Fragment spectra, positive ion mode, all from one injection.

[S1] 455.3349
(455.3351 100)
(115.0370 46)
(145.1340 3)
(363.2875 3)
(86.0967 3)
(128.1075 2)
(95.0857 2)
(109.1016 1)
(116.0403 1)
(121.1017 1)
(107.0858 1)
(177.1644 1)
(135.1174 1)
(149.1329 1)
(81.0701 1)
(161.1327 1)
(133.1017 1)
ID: C24H48NaO6+; most likely C24H48O6 as [M+Na]+. No structure assigned. (p = 0.94). tR 5.4 min.
Peak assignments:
95.0857 = C7H11+
115.0370 = C3H8NaO3+
363.2875 = C21H40NaO3+
455.3351 = C24H48NaO6+ (precursor)

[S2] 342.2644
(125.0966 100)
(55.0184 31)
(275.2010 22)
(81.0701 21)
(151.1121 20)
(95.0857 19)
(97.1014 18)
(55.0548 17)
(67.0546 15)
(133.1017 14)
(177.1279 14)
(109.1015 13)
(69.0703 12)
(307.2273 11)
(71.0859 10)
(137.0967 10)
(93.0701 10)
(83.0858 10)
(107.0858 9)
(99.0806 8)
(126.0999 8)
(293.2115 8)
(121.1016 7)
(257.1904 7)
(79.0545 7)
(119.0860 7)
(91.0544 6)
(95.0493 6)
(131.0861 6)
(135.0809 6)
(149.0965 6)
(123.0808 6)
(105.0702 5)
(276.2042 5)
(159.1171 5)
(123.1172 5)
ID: The ion is C19H36NO4+. (p = 1.00). tR 5.4 min.
Peak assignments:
55.0184 = C3H3O+
55.0548 = C4H7+
67.0546 = C5H7+
69.0703 = C5H9+
71.0859 = C5H11+
79.0545 = C6H7+
81.0701 = C6H9+
83.0858 = C6H11+
91.0544 = C7H7+
93.0701 = C7H9+
95.0493 = C6H7O+
95.0857 = C7H11+
97.1014 = C7H13+
99.0806 = C6H11O+
105.0702 = C8H9+
107.0858 = C8H11+
109.1015 = C8H13+
119.0860 = C9H11+
121.1016 = C9H13+
123.0808 = C8H11O+
123.1172 = C9H15+
125.0966 = C8H13O+
131.0861 = C10H11+
133.1017 = C10H13+
135.0809 = C9H11O+
137.0967 = C9H13O+
149.0965 = C10H13O+
151.1121 = C10H15O+
159.1171 = C12H15+
177.1279 = C12H17O+
257.1904 = C18H25O+
275.2010 = C18H27O2+
293.2115 = C18H29O3+
307.2273 = C19H31O3+

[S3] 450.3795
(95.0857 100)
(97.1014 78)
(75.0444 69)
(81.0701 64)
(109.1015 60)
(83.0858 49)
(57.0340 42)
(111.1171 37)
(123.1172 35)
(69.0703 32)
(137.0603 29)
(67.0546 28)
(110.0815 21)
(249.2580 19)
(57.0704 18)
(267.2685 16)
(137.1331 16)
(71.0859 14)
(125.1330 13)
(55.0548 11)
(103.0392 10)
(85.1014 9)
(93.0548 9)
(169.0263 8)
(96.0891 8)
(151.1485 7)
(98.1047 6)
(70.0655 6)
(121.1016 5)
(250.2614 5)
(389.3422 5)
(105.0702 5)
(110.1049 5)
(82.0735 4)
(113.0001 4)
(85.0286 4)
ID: C24H52NO6+; most likely C24H48O6 as [M+NH4]+. No structure assigned. (p = 0.96). tR 5.4 min.
Peak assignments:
55.0548 = C4H7+
57.0340 = C3H5O+
57.0704 = C4H9+
67.0546 = C5H7+
69.0703 = C5H9+
71.0859 = C5H11+
75.0444 = C3H7O2+
81.0701 = C6H9+
83.0858 = C6H11+
85.0286 = C4H5O2+
85.1014 = C6H13+
93.0548 = C3H9O3+
95.0857 = C7H11+
97.1014 = C7H13+
103.0392 = C4H7O3+
105.0702 = C8H9+
109.1015 = C8H13+
111.1171 = C8H15+
121.1016 = C9H13+
123.1172 = C9H15+
125.1330 = C9H17+
137.0603 = C8H9O2+
137.1331 = C10H17+
151.1485 = C11H19+

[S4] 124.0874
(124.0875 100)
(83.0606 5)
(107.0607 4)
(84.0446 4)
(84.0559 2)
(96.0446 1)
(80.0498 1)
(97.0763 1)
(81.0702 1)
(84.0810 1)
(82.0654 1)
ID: The ion is C6H10N3+. Class: Diazines. (p = 1.00). tR 5.5 min.
Peak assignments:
80.0498 = C5H6N+
82.0654 = C5H8N+
83.0606 = C4H7N2+
84.0559 = C3H6N3+
84.0810 = C5H10N+
97.0763 = C5H9N2+
107.0607 = C6H7N2+
124.0875 = C6H10N3+ (precursor)

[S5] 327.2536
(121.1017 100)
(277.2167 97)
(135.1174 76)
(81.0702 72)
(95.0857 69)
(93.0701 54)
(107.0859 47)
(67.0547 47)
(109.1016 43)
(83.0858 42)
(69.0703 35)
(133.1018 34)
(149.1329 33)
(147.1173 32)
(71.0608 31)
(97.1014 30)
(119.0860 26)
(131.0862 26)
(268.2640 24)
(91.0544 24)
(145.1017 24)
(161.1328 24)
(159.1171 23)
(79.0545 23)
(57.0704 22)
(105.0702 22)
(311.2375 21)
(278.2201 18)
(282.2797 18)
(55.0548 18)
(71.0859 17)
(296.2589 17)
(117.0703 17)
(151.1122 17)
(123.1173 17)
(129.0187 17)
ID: The ion is C19H35O4+. (p = 1.00). tR 5.5 min.
Peak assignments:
55.0548 = C4H7+
57.0704 = C4H9+
67.0547 = C5H7+
69.0703 = C5H9+
71.0859 = C5H11+
79.0545 = C6H7+
81.0702 = C6H9+
83.0858 = C6H11+
91.0544 = C7H7+
93.0701 = C7H9+
95.0857 = C7H11+
97.1014 = C7H13+
105.0702 = C8H9+
107.0859 = C8H11+
109.1016 = C8H13+
117.0703 = C9H9+
119.0860 = C9H11+
121.1017 = C9H13+
123.1173 = C9H15+
129.0187 = C5H5O4+
131.0862 = C10H11+
133.1018 = C10H13+
135.1174 = C10H15+
145.1017 = C11H13+
147.1173 = C11H15+
149.1329 = C11H17+
151.1122 = C10H15O+
159.1171 = C12H15+
161.1328 = C12H17+
277.2167 = C18H29O2+

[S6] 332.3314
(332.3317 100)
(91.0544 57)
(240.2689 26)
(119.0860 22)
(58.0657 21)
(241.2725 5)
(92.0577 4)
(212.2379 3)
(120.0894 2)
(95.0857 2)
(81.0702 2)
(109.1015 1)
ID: Benzyl-dimethyl-tetradecylammonium, CCCCCCCCCCCCCC[N+](C)(C)Cc1ccccc1 or a close isomer (C23H42N, [M]+). Class: Benzene and substituted derivatives. (p = 0.94). tR 5.5 min.
Peak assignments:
58.0657 = C3H8N+
91.0544 = C7H7+
119.0860 = C9H11+
212.2379 = C14H30N+
240.2689 = C16H34N+
332.3317 = C23H42N+ (precursor)
Ranked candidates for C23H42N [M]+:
Benzyl-dimethyl-tetradecylammonium, CCCCCCCCCCCCCC[N+](C)(C)Cc1ccccc1: 0.94
other: 0.06

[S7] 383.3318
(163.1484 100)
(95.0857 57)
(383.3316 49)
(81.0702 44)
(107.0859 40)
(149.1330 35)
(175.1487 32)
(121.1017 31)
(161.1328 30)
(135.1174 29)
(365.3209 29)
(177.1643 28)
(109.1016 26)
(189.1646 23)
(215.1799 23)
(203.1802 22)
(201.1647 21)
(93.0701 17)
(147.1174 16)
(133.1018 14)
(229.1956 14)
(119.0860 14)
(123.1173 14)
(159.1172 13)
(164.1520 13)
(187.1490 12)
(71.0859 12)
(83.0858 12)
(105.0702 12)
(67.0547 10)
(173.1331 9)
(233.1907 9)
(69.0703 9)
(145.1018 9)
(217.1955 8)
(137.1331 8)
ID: The ion is C27H43O+. (p = 0.99). tR 5.5 min.
Peak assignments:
67.0547 = C5H7+
69.0703 = C5H9+
71.0859 = C5H11+
81.0702 = C6H9+
83.0858 = C6H11+
93.0701 = C7H9+
95.0857 = C7H11+
105.0702 = C8H9+
107.0859 = C8H11+
109.1016 = C8H13+
119.0860 = C9H11+
121.1017 = C9H13+
123.1173 = C9H15+
133.1018 = C10H13+
135.1174 = C10H15+
137.1331 = C10H17+
145.1018 = C11H13+
147.1174 = C11H15+
149.1330 = C11H17+
159.1172 = C12H15+
161.1328 = C12H17+
163.1484 = C12H19+
173.1331 = C13H17+
175.1487 = C13H19+
177.1643 = C13H21+
187.1490 = C14H19+
189.1646 = C14H21+
201.1647 = C15H21+
203.1802 = C15H23+
215.1799 = C16H23+
217.1955 = C16H25+
229.1956 = C17H25+
233.1907 = C16H25O+
365.3209 = C27H41+
383.3316 = C27H43O+ (precursor)

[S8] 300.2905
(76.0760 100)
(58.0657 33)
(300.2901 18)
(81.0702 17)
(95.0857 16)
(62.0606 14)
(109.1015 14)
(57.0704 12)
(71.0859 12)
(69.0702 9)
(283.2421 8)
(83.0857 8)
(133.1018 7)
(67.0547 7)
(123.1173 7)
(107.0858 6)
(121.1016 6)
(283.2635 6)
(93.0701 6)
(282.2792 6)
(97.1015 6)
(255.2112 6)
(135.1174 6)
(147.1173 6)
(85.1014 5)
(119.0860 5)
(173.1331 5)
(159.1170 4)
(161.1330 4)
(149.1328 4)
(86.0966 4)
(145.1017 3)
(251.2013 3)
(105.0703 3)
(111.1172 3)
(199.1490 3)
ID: C18H38NO2+; most likely C18H37NO2 as [M+H]+. No structure assigned. Class: Fatty Acyls. (p = 0.99). tR 5.5 min.
Peak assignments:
57.0704 = C4H9+
58.0657 = C3H8N+
62.0606 = C2H8NO+
67.0547 = C5H7+
69.0702 = C5H9+
71.0859 = C5H11+
76.0760 = C3H10NO+
81.0702 = C6H9+
83.0857 = C6H11+
85.1014 = C6H13+
93.0701 = C7H9+
95.0857 = C7H11+
97.1015 = C7H13+
107.0858 = C8H11+
109.1015 = C8H13+
119.0860 = C9H11+
121.1016 = C9H13+
123.1173 = C9H15+
133.1018 = C10H13+
135.1174 = C10H15+
147.1173 = C11H15+
282.2792 = C18H36NO+
283.2635 = C18H35O2+
300.2901 = C18H38NO2+ (precursor)
Ranked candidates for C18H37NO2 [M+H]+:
N-(2-hydroxypropyl)pentadecanamide, CCCCCCCCCCCCCCC(=O)NCC(C)O: 0.30
N-(3-hydroxypropyl)pentadecanamide, CCCCCCCCCCCCCCC(=O)NCCCO: 0.18
other: 0.52

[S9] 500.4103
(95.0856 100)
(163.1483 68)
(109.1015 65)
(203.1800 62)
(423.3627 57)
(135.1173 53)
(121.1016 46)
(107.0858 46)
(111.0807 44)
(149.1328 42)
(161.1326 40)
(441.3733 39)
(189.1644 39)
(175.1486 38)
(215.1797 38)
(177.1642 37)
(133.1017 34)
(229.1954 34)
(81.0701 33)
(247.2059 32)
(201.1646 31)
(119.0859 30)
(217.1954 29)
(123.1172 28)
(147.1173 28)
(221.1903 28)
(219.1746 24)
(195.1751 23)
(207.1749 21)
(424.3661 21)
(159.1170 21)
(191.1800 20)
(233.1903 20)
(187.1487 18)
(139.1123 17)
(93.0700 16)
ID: Tentative composition C32H54NO3+. (p = 0.76). tR 5.5 min.
Peak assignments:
81.0701 = C6H9+
93.0700 = C7H9+
95.0856 = C7H11+
107.0858 = C8H11+
109.1015 = C8H13+
111.0807 = C7H11O+
119.0859 = C9H11+
121.1016 = C9H13+
123.1172 = C9H15+
133.1017 = C10H13+
135.1173 = C10H15+
139.1123 = C9H15O+
147.1173 = C11H15+
149.1328 = C11H17+
159.1170 = C12H15+
161.1326 = C12H17+
163.1483 = C12H19+
175.1486 = C13H19+
177.1642 = C13H21+
187.1487 = C14H19+
189.1644 = C14H21+
191.1800 = C14H23+
195.1751 = C13H23O+
201.1646 = C15H21+
203.1800 = C15H23+
207.1749 = C14H23O+
215.1797 = C16H23+
217.1954 = C16H25+
219.1746 = C15H23O+
221.1903 = C15H25O+
229.1954 = C17H25+
233.1903 = C16H25O+
247.2059 = C17H27O+
423.3627 = C30H47O+
441.3733 = C30H49O2+

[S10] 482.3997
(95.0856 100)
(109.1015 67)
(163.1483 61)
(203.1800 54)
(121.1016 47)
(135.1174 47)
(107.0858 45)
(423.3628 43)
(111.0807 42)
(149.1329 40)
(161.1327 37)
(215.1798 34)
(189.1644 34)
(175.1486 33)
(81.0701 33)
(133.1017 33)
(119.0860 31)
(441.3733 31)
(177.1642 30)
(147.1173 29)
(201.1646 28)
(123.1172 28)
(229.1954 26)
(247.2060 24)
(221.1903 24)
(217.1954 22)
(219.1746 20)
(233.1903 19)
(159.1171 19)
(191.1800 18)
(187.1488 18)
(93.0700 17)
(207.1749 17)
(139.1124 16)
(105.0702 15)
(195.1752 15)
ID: Tentative composition C32H52NO2+. Another ion of the same compound would help confirm this. (p = 0.86). tR 5.5 min.
Peak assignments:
81.0701 = C6H9+
93.0700 = C7H9+
95.0856 = C7H11+
105.0702 = C8H9+
107.0858 = C8H11+
109.1015 = C8H13+
111.0807 = C7H11O+
119.0860 = C9H11+
121.1016 = C9H13+
123.1172 = C9H15+
133.1017 = C10H13+
135.1174 = C10H15+
139.1124 = C9H15O+
147.1173 = C11H15+
149.1329 = C11H17+
159.1171 = C12H15+
161.1327 = C12H17+
163.1483 = C12H19+
175.1486 = C13H19+
177.1642 = C13H21+
187.1488 = C14H19+
189.1644 = C14H21+
191.1800 = C14H23+
195.1752 = C13H23O+
201.1646 = C15H21+
203.1800 = C15H23+
207.1749 = C14H23O+
215.1798 = C16H23+
217.1954 = C16H25+
219.1746 = C15H23O+
221.1903 = C15H25O+
229.1954 = C17H25+
233.1903 = C16H25O+
247.2060 = C17H27O+
423.3628 = C30H47O+
441.3733 = C30H49O2+

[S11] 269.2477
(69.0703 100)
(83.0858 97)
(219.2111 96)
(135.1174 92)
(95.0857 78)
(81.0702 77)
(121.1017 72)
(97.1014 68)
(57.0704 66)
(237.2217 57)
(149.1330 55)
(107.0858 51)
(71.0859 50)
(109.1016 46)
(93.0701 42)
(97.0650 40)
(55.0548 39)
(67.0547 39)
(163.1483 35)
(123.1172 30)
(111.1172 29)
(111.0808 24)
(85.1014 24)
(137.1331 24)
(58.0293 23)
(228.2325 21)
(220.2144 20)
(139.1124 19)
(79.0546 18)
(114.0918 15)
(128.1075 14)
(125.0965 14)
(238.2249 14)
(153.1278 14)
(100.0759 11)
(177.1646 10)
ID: The ion is C17H33O2+. Class: Fatty Acyls. (p = 1.00). tR 5.5 min.
Peak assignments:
55.0548 = C4H7+
57.0704 = C4H9+
67.0547 = C5H7+
69.0703 = C5H9+
71.0859 = C5H11+
79.0546 = C6H7+
81.0702 = C6H9+
83.0858 = C6H11+
85.1014 = C6H13+
93.0701 = C7H9+
95.0857 = C7H11+
97.0650 = C6H9O+
97.1014 = C7H13+
107.0858 = C8H11+
109.1016 = C8H13+
111.0808 = C7H11O+
111.1172 = C8H15+
121.1017 = C9H13+
123.1172 = C9H15+
125.0965 = C8H13O+
135.1174 = C10H15+
137.1331 = C10H17+
139.1124 = C9H15O+
153.1278 = C10H17O+
219.2111 = C16H27+
237.2217 = C16H29O+
Ranked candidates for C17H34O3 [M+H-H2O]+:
methyl 7-hydroxyhexadecanoate, CCCCCCCCCC(O)CCCCCC(=O)OC: 0.07
methyl 10-hydroxyhexadecanoate, CCCCCCC(O)CCCCCCCCC(=O)OC: 0.07
methyl 8-hydroxyhexadecanoate, CCCCCCCCC(O)CCCCCCC(=O)OC: 0.06
methyl 6-hydroxyhexadecanoate, CCCCCCCCCCC(O)CCCCC(=O)OC: 0.05
methyl 9-hydroxyhexadecanoate, CCCCCCCC(O)CCCCCCCC(=O)OC: 0.03
other: 0.72

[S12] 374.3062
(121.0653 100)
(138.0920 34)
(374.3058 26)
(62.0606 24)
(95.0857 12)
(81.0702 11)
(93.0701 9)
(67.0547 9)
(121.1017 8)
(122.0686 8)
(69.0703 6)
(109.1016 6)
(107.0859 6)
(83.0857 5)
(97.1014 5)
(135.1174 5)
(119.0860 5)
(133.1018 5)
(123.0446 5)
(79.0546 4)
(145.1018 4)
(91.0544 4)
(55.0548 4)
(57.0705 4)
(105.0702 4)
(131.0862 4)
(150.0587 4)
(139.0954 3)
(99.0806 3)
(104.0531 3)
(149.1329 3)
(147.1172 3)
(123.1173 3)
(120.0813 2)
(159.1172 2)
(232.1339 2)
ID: The ion is C24H40NO2+. (p = 0.98). tR 5.5 min.
Peak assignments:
55.0548 = C4H7+
62.0606 = C2H8NO+
67.0547 = C5H7+
69.0703 = C5H9+
79.0546 = C6H7+
81.0702 = C6H9+
83.0857 = C6H11+
91.0544 = C7H7+
93.0701 = C7H9+
95.0857 = C7H11+
97.1014 = C7H13+
107.0859 = C8H11+
109.1016 = C8H13+
119.0860 = C9H11+
121.0653 = C8H9O+
121.1017 = C9H13+
123.0446 = C7H7O2+
133.1018 = C10H13+
135.1174 = C10H15+
138.0920 = C8H12NO+
145.1018 = C11H13+
374.3058 = C24H40NO2+ (precursor)

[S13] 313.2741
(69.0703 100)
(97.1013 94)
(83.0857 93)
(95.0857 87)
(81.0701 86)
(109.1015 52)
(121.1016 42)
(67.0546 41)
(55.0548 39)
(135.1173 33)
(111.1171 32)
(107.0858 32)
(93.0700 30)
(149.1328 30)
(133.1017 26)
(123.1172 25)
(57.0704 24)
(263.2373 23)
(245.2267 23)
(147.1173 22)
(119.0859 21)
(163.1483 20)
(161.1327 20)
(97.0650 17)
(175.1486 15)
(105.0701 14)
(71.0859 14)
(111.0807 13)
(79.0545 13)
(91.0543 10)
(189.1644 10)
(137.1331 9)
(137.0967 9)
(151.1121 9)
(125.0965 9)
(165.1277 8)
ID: The ion is C19H37O3+. Class: Fatty Acyls. (p = 1.00). tR 5.5 min.
Peak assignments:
55.0548 = C4H7+
57.0704 = C4H9+
67.0546 = C5H7+
69.0703 = C5H9+
71.0859 = C5H11+
79.0545 = C6H7+
81.0701 = C6H9+
83.0857 = C6H11+
91.0543 = C7H7+
93.0700 = C7H9+
95.0857 = C7H11+
97.0650 = C6H9O+
97.1013 = C7H13+
105.0701 = C8H9+
107.0858 = C8H11+
109.1015 = C8H13+
111.0807 = C7H11O+
111.1171 = C8H15+
119.0859 = C9H11+
121.1016 = C9H13+
123.1172 = C9H15+
125.0965 = C8H13O+
133.1017 = C10H13+
135.1173 = C10H15+
137.0967 = C9H13O+
137.1331 = C10H17+
147.1173 = C11H15+
149.1328 = C11H17+
151.1121 = C10H15O+
161.1327 = C12H17+
163.1483 = C12H19+
165.1277 = C11H17O+
245.2267 = C18H29+
263.2373 = C18H31O+

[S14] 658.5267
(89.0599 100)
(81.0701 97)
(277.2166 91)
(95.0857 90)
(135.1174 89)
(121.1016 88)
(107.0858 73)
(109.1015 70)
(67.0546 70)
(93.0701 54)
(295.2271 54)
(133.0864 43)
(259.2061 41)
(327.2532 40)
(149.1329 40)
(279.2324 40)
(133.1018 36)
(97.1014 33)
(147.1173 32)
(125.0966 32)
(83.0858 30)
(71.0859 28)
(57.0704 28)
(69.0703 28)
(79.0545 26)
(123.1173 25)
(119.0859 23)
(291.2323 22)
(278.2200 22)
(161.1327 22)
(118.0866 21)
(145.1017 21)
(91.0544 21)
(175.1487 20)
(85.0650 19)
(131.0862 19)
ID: The ion is C37H72NO8+. (p = 0.94). tR 5.6 min.
Peak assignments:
57.0704 = C4H9+
67.0546 = C5H7+
69.0703 = C5H9+
71.0859 = C5H11+
79.0545 = C6H7+
81.0701 = C6H9+
83.0858 = C6H11+
85.0650 = C5H9O+
91.0544 = C7H7+
93.0701 = C7H9+
95.0857 = C7H11+
97.1014 = C7H13+
107.0858 = C8H11+
109.1015 = C8H13+
119.0859 = C9H11+
121.1016 = C9H13+
123.1173 = C9H15+
125.0966 = C8H13O+
131.0862 = C10H11+
133.1018 = C10H13+
135.1174 = C10H15+
145.1017 = C11H13+
147.1173 = C11H15+
149.1329 = C11H17+
161.1327 = C12H17+
175.1487 = C13H19+
259.2061 = C18H27O+
277.2166 = C18H29O2+
279.2324 = C18H31O2+
291.2323 = C19H31O2+
295.2271 = C18H31O3+
327.2532 = C19H35O4+

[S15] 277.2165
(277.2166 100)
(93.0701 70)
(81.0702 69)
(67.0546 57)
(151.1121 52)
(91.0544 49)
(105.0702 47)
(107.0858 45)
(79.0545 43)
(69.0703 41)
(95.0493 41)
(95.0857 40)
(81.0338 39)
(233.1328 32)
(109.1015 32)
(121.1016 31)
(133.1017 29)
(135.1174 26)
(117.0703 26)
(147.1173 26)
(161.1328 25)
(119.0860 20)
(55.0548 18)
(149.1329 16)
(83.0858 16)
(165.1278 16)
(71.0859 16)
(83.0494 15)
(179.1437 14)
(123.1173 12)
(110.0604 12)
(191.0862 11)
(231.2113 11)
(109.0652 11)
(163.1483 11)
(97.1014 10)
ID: The ion is C18H29O2+. Possibly formed in the source. (p = 1.00). tR 5.6 min.
Peak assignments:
55.0548 = C4H7+
67.0546 = C5H7+
69.0703 = C5H9+
71.0859 = C5H11+
79.0545 = C6H7+
81.0338 = C5H5O+
81.0702 = C6H9+
83.0494 = C5H7O+
83.0858 = C6H11+
91.0544 = C7H7+
93.0701 = C7H9+
95.0493 = C6H7O+
95.0857 = C7H11+
97.1014 = C7H13+
105.0702 = C8H9+
107.0858 = C8H11+
109.0652 = C7H9O+
109.1015 = C8H13+
117.0703 = C9H9+
119.0860 = C9H11+
121.1016 = C9H13+
123.1173 = C9H15+
133.1017 = C10H13+
135.1174 = C10H15+
147.1173 = C11H15+
149.1329 = C11H17+
151.1121 = C10H15O+
161.1328 = C12H17+
163.1483 = C12H19+
165.1278 = C11H17O+
179.1437 = C12H19O+
231.2113 = C17H27+
277.2166 = C18H29O2+ (precursor)

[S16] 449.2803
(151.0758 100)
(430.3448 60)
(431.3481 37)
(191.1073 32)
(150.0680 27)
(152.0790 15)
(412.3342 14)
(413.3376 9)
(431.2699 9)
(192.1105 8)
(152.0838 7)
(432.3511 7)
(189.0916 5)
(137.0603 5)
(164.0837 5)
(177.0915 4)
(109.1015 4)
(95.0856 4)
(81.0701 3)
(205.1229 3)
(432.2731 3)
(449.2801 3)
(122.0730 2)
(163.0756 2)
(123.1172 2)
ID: Unknown. tR 5.6 min.

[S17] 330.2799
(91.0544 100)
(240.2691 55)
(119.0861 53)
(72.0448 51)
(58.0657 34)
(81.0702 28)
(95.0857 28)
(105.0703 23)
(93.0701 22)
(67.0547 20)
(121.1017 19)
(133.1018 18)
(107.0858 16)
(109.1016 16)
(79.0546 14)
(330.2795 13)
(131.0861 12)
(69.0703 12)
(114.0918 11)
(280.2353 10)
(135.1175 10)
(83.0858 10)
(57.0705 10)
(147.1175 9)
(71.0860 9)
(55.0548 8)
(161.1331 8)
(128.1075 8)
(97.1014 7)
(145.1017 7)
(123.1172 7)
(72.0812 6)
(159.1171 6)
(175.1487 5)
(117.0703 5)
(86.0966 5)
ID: The ion is C22H36NO+. (p = 0.99). tR 5.6 min.
Peak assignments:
55.0548 = C4H7+
57.0705 = C4H9+
58.0657 = C3H8N+
67.0547 = C5H7+
69.0703 = C5H9+
71.0860 = C5H11+
72.0448 = C3H6NO+
72.0812 = C4H10N+
79.0546 = C6H7+
81.0702 = C6H9+
83.0858 = C6H11+
86.0966 = C5H12N+
91.0544 = C7H7+
93.0701 = C7H9+
95.0857 = C7H11+
97.1014 = C7H13+
105.0703 = C8H9+
107.0858 = C8H11+
109.1016 = C8H13+
114.0918 = C6H12NO+
117.0703 = C9H9+
119.0861 = C9H11+
121.1017 = C9H13+
123.1172 = C9H15+
128.1075 = C7H14NO+
131.0861 = C10H11+
133.1018 = C10H13+
135.1175 = C10H15+
145.1017 = C11H13+
147.1175 = C11H15+
159.1171 = C12H15+
161.1331 = C12H17+
175.1487 = C13H19+
330.2795 = C22H36NO+ (precursor)

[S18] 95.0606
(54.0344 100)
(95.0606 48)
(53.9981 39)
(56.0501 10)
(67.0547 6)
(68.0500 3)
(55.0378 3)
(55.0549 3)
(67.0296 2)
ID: The ion is C5H7N2+. Possibly formed in the source. (p = 1.00). tR 5.6 min.
Peak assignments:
54.0344 = C3H4N+
56.0501 = C3H6N+
95.0606 = C5H7N2+ (precursor)

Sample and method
Source: Mus musculus
Mass spectrometer: Q Exactive
Preparation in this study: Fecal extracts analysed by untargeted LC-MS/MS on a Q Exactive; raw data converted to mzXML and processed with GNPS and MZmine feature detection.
This injection: material: feces
Data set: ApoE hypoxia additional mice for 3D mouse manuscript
